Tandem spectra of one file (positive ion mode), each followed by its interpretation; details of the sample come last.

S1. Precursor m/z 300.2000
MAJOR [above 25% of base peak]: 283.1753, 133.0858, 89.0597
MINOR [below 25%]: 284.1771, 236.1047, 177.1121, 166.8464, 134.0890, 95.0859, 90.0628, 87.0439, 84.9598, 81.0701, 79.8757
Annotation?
Peaks explained: 283.1753 C12H27O7+, 133.0858 C6H13O3+, 89.0597 C4H9O2+, 87.0439 C4H7O2+. C12H26O7, seen as [M+NH4]+; assigned to Hexaethylene glycol, OCCOCCOCCOCCOCCOCCO. Class: Organooxygen compounds. Estimated probability 0.92. Retention 0.2 min.
Ranked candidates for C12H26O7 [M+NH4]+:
- Hexaethylene glycol, OCCOCCOCCOCCOCCOCCO 92%
- something else 8%

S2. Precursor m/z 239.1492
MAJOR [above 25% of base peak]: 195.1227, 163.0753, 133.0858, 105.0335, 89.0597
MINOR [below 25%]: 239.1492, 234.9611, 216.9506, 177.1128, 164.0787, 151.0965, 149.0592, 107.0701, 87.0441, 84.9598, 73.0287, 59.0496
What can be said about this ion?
Main product ions: 195.1227 C8H19O5+, 133.0858 C6H13O3+, 105.0335 C7H5O+, 89.0597 C4H9O2+, 73.0287 C3H5O2+, 59.0496 C3H7O+. Composition C10H23O6+; not identified further. Class: Organooxygen compounds. Possibly formed in the source. Estimated probability 1.00. Retention 0.2 min.

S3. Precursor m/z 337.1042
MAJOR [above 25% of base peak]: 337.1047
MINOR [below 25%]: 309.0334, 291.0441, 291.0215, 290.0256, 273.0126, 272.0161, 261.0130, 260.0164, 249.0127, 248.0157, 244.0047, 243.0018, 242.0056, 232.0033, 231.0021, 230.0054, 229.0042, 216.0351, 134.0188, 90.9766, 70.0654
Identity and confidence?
Not annotated. Retention 0.3 min.

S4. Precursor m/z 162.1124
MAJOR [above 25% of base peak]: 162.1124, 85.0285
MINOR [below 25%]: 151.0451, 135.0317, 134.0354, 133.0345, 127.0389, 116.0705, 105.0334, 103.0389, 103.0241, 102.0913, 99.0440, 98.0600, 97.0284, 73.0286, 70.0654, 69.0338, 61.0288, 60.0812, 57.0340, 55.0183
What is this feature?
Main product ions: 103.0389 C4H7O3+, 85.0285 C4H5O2+. Composition C7H16NO3+; not identified further. Estimated probability 1.00. Retention 0.3 min.

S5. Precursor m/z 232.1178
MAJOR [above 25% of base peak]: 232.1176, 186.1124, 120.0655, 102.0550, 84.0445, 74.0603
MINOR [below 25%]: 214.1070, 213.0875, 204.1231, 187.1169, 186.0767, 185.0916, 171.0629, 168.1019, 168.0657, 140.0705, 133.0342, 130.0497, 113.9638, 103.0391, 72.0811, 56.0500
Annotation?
Composition C10H18NO5+; not identified further. Estimated probability 1.00. Retention 0.4 min.

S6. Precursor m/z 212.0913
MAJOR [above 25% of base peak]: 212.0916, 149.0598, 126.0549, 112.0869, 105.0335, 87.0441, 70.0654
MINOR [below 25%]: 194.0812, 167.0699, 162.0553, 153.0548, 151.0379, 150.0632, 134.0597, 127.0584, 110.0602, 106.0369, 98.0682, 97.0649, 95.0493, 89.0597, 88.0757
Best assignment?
Fragments: 194.0812 C10H12NO3+, 149.0598 C9H9O2+, 126.0549 C6H8NO2+, 105.0335 C7H5O+, 87.0441 C4H7O2+, 70.0654 C4H8N+. Composition C10H14NO4+; not identified further. Class: Pyridines and derivatives. Estimated probability 0.99. Retention 0.4 min.
Ranked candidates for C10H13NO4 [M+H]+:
- 4-(3-hydroxy-2-methyl-4-oxo-1-pyridinyl)butanoic acid, Cc1c(O)c(=O)ccn1CCCC(=O)O 27%
- something else 73%

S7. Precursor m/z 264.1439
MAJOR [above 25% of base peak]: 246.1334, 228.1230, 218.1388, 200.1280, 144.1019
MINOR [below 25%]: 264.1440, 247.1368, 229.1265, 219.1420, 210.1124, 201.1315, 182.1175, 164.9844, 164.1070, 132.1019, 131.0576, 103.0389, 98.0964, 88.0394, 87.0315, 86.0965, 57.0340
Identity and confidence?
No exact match. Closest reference: a known compound, CC(C)CC(NC(C=O)C(O)C(O)C(O)CO)C(=O)O ([M+H]+ 294.1547), shifted by -30.0106 (-CH2O). So [M+H]+ of C11H21NO6. The scaffold is a hypothesis. Retention 0.4 min.

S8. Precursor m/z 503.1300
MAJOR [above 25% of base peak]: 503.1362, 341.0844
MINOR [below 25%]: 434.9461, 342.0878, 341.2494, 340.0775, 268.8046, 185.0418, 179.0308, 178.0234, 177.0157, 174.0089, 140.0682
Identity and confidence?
No annotation. Retention 0.5 min.

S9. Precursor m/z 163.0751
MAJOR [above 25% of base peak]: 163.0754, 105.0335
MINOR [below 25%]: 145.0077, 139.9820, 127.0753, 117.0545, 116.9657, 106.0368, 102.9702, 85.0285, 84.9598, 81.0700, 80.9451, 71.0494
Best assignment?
Composition C10H11O2+; not identified further. Possibly formed in the source. Estimated probability 1.00. Retention 0.5 min.

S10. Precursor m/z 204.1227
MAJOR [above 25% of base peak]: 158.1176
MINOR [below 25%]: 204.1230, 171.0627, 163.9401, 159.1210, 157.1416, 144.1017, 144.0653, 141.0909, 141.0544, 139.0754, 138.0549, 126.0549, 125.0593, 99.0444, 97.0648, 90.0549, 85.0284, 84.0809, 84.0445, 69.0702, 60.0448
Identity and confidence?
Composition C9H18NO4+; not identified further. Class: Carboxylic acids and derivatives. Estimated probability 1.00. Retention 0.5 min.

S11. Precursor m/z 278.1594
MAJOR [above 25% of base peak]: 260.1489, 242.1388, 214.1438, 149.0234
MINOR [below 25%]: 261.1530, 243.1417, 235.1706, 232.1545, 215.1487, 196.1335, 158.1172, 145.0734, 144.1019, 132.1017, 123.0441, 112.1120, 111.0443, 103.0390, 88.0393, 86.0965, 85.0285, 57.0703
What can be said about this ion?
Peaks explained: 260.1489 C12H22NO5+, 242.1388 C12H20NO4+, 214.1438 C11H20NO3+. C12H24NO6+; most likely C12H23NO6 as [M+H]+. No structure assigned. Estimated probability 0.95. Retention 0.5 min.

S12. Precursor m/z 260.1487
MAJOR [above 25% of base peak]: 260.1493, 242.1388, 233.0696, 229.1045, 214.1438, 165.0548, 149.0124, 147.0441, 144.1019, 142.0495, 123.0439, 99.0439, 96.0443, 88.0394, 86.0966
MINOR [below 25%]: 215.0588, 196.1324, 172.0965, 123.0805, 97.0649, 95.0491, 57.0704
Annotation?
Composition C12H22NO5+; not identified further. Estimated probability 1.00. Retention 0.6 min.

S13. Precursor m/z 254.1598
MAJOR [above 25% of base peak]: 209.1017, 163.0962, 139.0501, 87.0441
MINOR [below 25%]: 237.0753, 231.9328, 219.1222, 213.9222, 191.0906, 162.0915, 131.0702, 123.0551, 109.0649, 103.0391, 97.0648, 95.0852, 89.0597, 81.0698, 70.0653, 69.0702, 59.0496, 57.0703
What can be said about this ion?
C10H24NO6+; most likely C10H20O6 as [M+NH4]+. No structure assigned. Estimated probability 0.94. Retention 0.6 min.

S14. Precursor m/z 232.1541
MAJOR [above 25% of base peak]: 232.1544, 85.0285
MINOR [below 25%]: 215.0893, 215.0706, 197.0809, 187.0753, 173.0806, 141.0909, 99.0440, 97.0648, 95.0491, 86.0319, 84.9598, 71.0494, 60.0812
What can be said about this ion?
[M+H]+ of CAR 4:0, C11H21NO4 (rule-based lipid annotation). Branching and the place of the chain on the backbone are not determined. Retention 0.7 min.

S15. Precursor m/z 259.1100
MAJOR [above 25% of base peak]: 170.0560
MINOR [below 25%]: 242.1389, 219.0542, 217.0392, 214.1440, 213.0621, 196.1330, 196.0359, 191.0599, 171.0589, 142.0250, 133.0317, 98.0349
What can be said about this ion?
No annotation. Retention 0.8 min.

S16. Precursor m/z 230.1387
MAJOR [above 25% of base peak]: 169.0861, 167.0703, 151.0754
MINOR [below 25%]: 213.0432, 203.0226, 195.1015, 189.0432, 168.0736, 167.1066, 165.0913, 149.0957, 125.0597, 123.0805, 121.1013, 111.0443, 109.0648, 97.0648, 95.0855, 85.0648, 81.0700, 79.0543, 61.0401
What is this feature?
Main product ions: 169.0861 C9H13O3+, 167.0703 C9H11O3+, 151.0754 C9H11O2+, 97.0648 C6H9O+. C11H20NO4+; most likely C11H16O4 as [M+NH4]+. No structure assigned. Estimated probability 0.96. Retention 0.9 min.

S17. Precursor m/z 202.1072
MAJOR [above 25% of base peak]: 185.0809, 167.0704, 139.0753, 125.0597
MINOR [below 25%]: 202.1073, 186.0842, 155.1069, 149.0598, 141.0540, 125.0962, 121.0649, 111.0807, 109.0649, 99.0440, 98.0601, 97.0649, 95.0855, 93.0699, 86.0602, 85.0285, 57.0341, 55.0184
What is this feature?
Main product ions: 185.0809 C9H13O4+, 167.0704 C9H11O3+, 125.0597 C7H9O2+. Composition C9H16NO4+; not identified further. Estimated probability 1.00. Retention 1.0 min.

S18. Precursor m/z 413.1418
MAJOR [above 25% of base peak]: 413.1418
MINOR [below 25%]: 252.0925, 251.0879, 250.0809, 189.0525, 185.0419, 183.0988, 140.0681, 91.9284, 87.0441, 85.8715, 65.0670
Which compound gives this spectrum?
C17H26NaO10+; most likely C17H26O10 as [M+Na]+. No structure assigned. Estimated probability 0.98. Retention 1.0 min.
Ranked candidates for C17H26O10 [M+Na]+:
- COc1cc(CC(O)CO)cc(OC)c1OC1OC(CO)C(O)C(O)C1O 48%
- something else 52%

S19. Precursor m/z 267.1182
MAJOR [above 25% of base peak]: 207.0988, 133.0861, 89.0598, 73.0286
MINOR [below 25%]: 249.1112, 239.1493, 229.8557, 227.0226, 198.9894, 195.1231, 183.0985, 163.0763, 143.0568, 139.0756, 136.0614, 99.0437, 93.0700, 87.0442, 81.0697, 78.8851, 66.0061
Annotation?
No annotation. Retention 1.1 min.

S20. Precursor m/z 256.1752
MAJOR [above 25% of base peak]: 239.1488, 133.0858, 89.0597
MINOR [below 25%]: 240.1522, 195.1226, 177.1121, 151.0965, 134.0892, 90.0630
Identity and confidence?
C10H22O6, seen as [M+NH4]+; assigned to pentaethylene glycol, OCCOCCOCCOCCOCCO. Estimated probability 0.91. Retention 1.2 min.
Ranked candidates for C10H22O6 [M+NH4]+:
- pentaethylene glycol, OCCOCCOCCOCCOCCO 91%
- something else 9%

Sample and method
Species: Homo sapiens
Acquired on: Q Exactive
Time: day 2
Method: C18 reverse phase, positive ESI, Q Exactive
Material: feces
Extract: ethanol-water (9:1)
